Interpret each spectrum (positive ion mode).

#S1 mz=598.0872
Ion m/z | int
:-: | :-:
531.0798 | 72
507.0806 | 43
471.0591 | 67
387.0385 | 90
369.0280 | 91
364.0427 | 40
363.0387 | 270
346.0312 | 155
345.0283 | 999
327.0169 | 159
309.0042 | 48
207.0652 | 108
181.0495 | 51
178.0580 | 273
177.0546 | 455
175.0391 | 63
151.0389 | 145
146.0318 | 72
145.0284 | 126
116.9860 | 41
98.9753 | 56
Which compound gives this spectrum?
No annotation. RT = 2.9 min

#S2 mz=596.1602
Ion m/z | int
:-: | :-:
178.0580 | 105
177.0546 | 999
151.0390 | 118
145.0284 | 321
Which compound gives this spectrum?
The ion is C26H30NO15+. RT = 3.0 min.
Peak formulas, by exact mass: 145.0284 C9H5O2+ | 151.0390 C8H7O3+ | 177.0546 C10H9O3+

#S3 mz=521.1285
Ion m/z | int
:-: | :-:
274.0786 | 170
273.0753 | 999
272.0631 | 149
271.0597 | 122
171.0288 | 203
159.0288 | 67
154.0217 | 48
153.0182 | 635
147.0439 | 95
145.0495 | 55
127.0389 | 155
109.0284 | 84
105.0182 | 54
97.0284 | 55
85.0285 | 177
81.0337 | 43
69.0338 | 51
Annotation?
The ion is C24H25O13+. Class: Flavonoids. RT = 3.0 min.
Peak formulas, by exact mass: 69.0338 C4H5O+ | 81.0337 C5H5O+ | 85.0285 C4H5O2+ | 97.0284 C5H5O2+ | 105.0182 C3H5O4+ | 109.0284 C6H5O2+ | 145.0495 C6H9O4+ | 147.0439 C9H7O2+ | 153.0182 C7H5O4+ | 159.0288 C6H7O5+ | 171.0288 C7H7O5+ | 271.0597 C15H11O5+ | 273.0753 C15H13O5+

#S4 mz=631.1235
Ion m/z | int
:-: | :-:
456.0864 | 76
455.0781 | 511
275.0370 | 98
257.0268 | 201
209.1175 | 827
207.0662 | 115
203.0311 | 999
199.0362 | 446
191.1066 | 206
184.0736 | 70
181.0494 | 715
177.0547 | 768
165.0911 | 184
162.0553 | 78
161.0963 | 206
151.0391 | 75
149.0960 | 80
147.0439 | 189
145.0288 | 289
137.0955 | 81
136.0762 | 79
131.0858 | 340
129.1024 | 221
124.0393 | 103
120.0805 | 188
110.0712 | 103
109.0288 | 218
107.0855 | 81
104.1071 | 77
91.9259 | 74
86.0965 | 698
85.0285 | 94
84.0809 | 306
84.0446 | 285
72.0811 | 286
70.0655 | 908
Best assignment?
Level 4: C17H32N2O21P+. RT = 3.0 min.
Peak formulas, by exact mass: 70.0655 C4H8N+ | 72.0811 C4H10N+ | 84.0446 C4H6NO+ | 84.0809 C5H10N+ | 85.0285 C4H5O2+ | 86.0965 C5H12N+ | 104.1071 C5H14NO+ | 107.0855 C8H11+ | 109.0288 C6H5O2+ | 120.0805 C8H10N+ | 124.0393 C6H6NO2+ | 129.1024 C6H13N2O+ | 131.0858 C10H11+ | 136.0762 C8H10NO+ | 137.0955 C9H13O+ | 145.0288 C9H5O2+ | 147.0439 C9H7O2+ | 149.0960 C10H13O+ | 151.0391 C8H7O3+ | 161.0963 C11H13O+ | 162.0553 C9H8NO2+ | 165.0911 C10H13O2+ | 177.0547 C10H9O3+ | 181.0494 C9H9O4+ | 184.0736 C5H15NO4P+ | 191.1066 C12H15O2+ | 199.0362 C5H12O6P+ | 203.0311 C4H12O7P+ | 207.0662 C11H11O4+ | 209.1175 C12H17O3+

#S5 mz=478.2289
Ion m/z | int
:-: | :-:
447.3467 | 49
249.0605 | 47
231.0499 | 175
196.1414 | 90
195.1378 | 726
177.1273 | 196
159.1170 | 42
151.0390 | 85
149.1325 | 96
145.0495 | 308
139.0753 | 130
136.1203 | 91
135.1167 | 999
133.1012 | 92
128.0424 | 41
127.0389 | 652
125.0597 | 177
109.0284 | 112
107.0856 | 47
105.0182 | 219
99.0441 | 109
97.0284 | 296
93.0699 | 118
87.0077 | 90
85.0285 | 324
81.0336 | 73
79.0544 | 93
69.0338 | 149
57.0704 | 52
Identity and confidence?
Ion C21H36NO11+, likely [M+NH4]+ of C21H32O11; structure open. RT = 3.1 min.
Candidates for C21H32O11 [M+NH4]+, with the chance of each: CCC=CCC1C(CC(=O)O)CCC1OC1OC(COC(=O)CC(=O)O)C(O)C(O)C1O (in silico), p=0.12 | not listed, p=0.88
Peak formulas, by exact mass: 57.0704 C4H9+ | 69.0338 C4H5O+ | 79.0544 C6H7+ | 81.0336 C5H5O+ | 85.0285 C4H5O2+ | 87.0077 C3H3O3+ | 93.0699 C7H9+ | 97.0284 C5H5O2+ | 99.0441 C5H7O2+ | 105.0182 C3H5O4+ | 107.0856 C8H11+ | 109.0284 C6H5O2+ | 125.0597 C7H9O2+ | 133.1012 C10H13+ | 135.1167 C10H15+ | 139.0753 C8H11O2+ | 145.0495 C6H9O4+ | 149.1325 C11H17+ | 151.0390 C8H7O3+ | 159.1170 C12H15+ | 177.1273 C12H17O+ | 195.1378 C12H19O2+ | 231.0499 C9H11O7+ | 249.0605 C9H13O8+

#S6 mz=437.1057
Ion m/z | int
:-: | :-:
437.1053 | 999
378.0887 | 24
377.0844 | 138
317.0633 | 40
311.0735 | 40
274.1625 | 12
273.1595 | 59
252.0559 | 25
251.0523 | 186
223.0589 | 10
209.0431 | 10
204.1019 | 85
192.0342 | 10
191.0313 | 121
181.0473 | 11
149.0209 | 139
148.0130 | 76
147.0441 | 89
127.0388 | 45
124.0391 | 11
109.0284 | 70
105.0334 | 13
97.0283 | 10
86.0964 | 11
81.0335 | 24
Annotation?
Ion C18H22NaO11+, likely [M+Na]+ of C18H22O11; structure open. RT = 3.1 min.
Peak formulas, by exact mass: 81.0335 C5H5O+ | 97.0283 C5H5O2+ | 105.0334 C7H5O+ | 109.0284 C6H5O2+ | 147.0441 C9H7O2+ | 148.0130 C6H5NaO3+• | 149.0209 C6H6NaO3+ | 181.0473 C7H10NaO4+ | 191.0313 C8H8NaO4+ | 209.0431 C8H10NaO5+ | 223.0589 C11H11O5+ | 251.0523 C10H12NaO6+ | 311.0735 C12H16NaO8+ | 317.0633 C14H14NaO7+ | 377.0844 C16H18NaO9+ (C2H4O2 lost) | 437.1053 C18H22NaO11+ precursor

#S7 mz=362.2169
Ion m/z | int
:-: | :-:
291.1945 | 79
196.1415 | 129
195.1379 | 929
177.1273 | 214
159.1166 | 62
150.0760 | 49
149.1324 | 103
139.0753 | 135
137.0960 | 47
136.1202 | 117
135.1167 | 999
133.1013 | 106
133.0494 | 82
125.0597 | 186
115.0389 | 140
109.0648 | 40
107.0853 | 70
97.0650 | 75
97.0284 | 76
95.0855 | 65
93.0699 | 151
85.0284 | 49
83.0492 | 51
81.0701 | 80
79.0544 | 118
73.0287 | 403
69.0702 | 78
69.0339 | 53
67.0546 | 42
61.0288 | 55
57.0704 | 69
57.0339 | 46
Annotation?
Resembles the [M+NH4]+ spectrum of 2-[2-[(Z)-pent-2-enyl]-3-[3,4,5-trihydroxy-6-(hydroxymethyl)oxan-2-yl]oxycyclopentyl]acetic acid (CCC=CCC1C(CC(=O)O)CCC1OC1OC(CO)C(O)C(O)C1O, m/z 392.2279); the precursor differs by -CH2O. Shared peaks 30, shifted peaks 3. That gives C17H28O7 ([M+NH4]+). Treat the relationship as a lead only. RT = 3.1 min.
Peak formulas, by exact mass: 57.0339 C3H5O+ | 57.0704 C4H9+ | 61.0288 C2H5O2+ | 67.0546 C5H7+ | 69.0339 C4H5O+ | 69.0702 C5H9+ | 79.0544 C6H7+ | 81.0701 C6H9+ | 83.0492 C5H7O+ | 85.0284 C4H5O2+ | 93.0699 C7H9+ | 95.0855 C7H11+ | 97.0284 C5H5O2+ | 97.0650 C6H9O+ | 107.0853 C8H11+ | 109.0648 C7H9O+ | 115.0389 C5H7O3+ | 125.0597 C7H9O2+ | 133.1013 C10H13+ | 135.1167 C10H15+ | 139.0753 C8H11O2+ | 149.1324 C11H17+ | 159.1166 C12H15+ | 177.1273 C12H17O+ | 195.1379 C12H19O2+

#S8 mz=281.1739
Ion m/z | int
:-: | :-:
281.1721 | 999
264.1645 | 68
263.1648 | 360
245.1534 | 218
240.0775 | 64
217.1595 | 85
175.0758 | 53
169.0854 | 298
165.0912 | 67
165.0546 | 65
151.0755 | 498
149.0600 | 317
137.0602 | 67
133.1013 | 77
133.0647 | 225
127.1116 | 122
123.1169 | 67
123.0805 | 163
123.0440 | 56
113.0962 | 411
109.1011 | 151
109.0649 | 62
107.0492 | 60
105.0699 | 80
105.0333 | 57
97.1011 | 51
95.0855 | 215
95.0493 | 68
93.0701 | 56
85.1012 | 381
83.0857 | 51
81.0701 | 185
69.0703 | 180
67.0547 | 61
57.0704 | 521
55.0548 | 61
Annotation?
No confident match or formula. RT = 3.3 min

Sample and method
Organism or sample type: Mus musculus
Acquired on: Q Exactive
Preparation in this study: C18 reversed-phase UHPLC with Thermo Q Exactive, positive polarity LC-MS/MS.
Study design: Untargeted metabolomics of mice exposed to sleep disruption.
Treatment: sleep disruption (group not specified)
Method: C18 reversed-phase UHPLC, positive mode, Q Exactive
Strain: C57BL/6N
Dataset: ONR MouseStudy
